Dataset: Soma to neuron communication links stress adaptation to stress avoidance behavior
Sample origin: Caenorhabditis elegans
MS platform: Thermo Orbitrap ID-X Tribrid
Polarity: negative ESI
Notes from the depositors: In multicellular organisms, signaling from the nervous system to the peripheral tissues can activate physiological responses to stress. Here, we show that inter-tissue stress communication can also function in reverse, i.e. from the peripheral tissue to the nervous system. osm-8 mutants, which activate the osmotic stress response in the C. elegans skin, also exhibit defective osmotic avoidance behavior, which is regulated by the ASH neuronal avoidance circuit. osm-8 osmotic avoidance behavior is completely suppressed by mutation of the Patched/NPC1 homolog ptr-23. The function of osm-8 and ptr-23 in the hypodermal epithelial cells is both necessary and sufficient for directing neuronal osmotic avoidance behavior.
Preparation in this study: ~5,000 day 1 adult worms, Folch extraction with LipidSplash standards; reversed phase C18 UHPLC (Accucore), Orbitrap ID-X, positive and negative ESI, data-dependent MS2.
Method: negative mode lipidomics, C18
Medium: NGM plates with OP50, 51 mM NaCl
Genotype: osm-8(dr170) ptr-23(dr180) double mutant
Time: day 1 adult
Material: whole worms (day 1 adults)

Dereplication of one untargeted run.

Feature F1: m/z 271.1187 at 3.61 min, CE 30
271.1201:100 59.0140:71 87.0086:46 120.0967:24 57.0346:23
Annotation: The ion is C13H19O6-.
Assigned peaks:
271.1201 precursor
87.0086 C3H3O3-
59.0140 C2H3O2-
57.0346 C3H5O-

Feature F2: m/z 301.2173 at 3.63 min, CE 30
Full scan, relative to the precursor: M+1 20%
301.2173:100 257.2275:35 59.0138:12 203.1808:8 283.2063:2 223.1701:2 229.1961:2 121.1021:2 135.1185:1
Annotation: [M-H]- of C20H30O2. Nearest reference: FA 20:5; the fit is partial.
Assigned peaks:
301.2173 precursor
257.2275 C19H29- loss of CO2
203.1808 C15H23- loss of C5H6O2
135.1185 C10H15-
59.0138 C2H3O2-

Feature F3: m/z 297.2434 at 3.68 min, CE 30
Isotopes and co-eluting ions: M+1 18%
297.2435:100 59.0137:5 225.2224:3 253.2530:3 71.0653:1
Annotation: The ion is C18H33O3-.
Assigned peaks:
297.2435 precursor
253.2530 C17H33O- loss of CO2
225.2224 C15H29O- loss of C3H4O2
59.0137 C2H3O2-
Ranked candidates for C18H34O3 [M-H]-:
3-pentadecyloxirane-2-carboxylic acid, CCCCCCCCCCCCCCCC1OC1C(=O)O: 0.26
none of these: 0.74

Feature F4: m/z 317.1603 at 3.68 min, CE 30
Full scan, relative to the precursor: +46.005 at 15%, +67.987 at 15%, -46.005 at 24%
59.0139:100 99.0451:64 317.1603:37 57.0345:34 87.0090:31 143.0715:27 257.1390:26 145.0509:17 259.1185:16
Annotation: The ion is C15H25O7-.
Assigned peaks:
317.1603 precursor
259.1185 C12H19O6- loss of C3H6O
257.1390 C13H21O5- loss of C2H4O2
145.0509 C6H9O4-
143.0715 C7H11O3-
99.0451 C5H7O2-
87.0090 C3H3O3-
59.0139 C2H3O2-
57.0345 C3H5O-

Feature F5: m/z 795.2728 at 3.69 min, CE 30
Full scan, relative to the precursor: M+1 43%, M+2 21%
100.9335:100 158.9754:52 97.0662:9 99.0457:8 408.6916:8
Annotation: Unassigned.

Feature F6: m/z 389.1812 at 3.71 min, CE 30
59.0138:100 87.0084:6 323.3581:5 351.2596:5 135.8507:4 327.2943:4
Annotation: The ion is C18H29O9-.
Assigned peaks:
87.0084 C3H3O3-
59.0138 C2H3O2-

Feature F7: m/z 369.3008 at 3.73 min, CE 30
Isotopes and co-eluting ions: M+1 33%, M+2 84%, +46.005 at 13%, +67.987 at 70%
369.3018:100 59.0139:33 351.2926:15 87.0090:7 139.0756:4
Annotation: Ion C22H41O4-, likely [M-H]- of C22H42O4; structure open.
Assigned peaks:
369.3018 precursor
139.0756 C8H11O2-
87.0090 C3H3O3-
59.0139 C2H3O2-

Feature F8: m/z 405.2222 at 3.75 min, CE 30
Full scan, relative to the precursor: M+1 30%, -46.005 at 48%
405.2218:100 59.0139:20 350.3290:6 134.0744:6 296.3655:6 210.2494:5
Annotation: No annotation.

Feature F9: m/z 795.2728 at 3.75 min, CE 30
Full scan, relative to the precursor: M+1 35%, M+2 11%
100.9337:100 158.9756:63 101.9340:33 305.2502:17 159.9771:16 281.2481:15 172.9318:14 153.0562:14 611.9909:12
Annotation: No annotation.

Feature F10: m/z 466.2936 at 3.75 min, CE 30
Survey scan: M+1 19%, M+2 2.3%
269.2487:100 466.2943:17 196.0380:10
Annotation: Fragments are those of a lysophosphatidylethanolamine. Mass fits LPE 17:0, C22H46NO7P, as [M-H]-.
Assigned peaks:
466.2943 precursor
269.2487 C17H33O2-
196.0380 C5H11NO5P-

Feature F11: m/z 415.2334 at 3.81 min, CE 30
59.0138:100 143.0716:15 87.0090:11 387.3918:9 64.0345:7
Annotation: The ion is C21H35O8-.
Assigned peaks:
143.0716 C7H11O3-
87.0090 C3H3O3-
59.0138 C2H3O2-

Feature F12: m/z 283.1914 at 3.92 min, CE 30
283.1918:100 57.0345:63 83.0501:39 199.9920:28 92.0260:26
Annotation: The ion is C16H27O4-.
Assigned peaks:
283.1918 precursor
92.0260 C6H4O-•
83.0501 C5H7O-
57.0345 C3H5O-
Ranked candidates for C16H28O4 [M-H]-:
Koninginin A, CCCCCCC1OC23OC1CCC2C(O)CCC3O: 0.18
none of these: 0.82

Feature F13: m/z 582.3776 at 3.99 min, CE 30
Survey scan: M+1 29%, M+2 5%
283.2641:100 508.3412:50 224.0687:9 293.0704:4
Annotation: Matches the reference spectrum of LPC 18:0: C26H54NO7P, ion [M+CH3COO]-. The spectrum gives chain length, not branching or attachment site.
Assigned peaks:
508.3412 C25H51NO7P- loss of C3H6O2
283.2641 C18H35O2-
224.0687 C7H15NO5P-

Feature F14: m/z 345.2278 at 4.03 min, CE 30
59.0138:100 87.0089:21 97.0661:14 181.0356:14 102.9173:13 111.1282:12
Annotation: The ion is C18H33O6-.
Assigned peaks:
97.0661 C6H9O-
87.0089 C3H3O3-
59.0138 C2H3O2-

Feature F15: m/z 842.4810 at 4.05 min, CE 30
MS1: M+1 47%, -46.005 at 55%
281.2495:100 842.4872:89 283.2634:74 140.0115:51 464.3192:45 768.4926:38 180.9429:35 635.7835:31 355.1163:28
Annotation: No confident match or formula.

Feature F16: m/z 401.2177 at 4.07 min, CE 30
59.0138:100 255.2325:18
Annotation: The ion is C20H33O8-.
Assigned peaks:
255.2325 C16H31O2-
59.0138 C2H3O2-

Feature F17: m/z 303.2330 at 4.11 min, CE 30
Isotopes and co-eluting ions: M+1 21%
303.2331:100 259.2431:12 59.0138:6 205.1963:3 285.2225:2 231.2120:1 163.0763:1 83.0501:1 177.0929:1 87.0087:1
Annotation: FA 20:4, C20H32O2, [M-H]- (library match).
Assigned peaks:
303.2331 precursor
285.2225 C20H29O- loss of H2O
259.2431 C19H31- loss of CO2
231.2120 C17H27- loss of C3H4O2
205.1963 C15H25- loss of C5H6O2
177.0929 C11H13O2-
163.0763 C10H11O2-
83.0501 C5H7O-
59.0138 C2H3O2-

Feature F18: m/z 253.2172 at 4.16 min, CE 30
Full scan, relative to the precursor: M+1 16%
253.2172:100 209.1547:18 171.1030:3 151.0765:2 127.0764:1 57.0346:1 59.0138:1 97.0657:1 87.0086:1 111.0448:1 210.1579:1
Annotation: Ion C16H29O2-, likely [M-H]- of C16H30O2; structure open. Likely class: Fatty Acyls.
Assigned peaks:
253.2172 precursor
209.1547 C13H21O2- loss of C3H8
127.0764 C7H11O2-
111.0448 C6H7O2-
97.0657 C6H9O-
59.0138 C2H3O2-
57.0346 C3H5O-
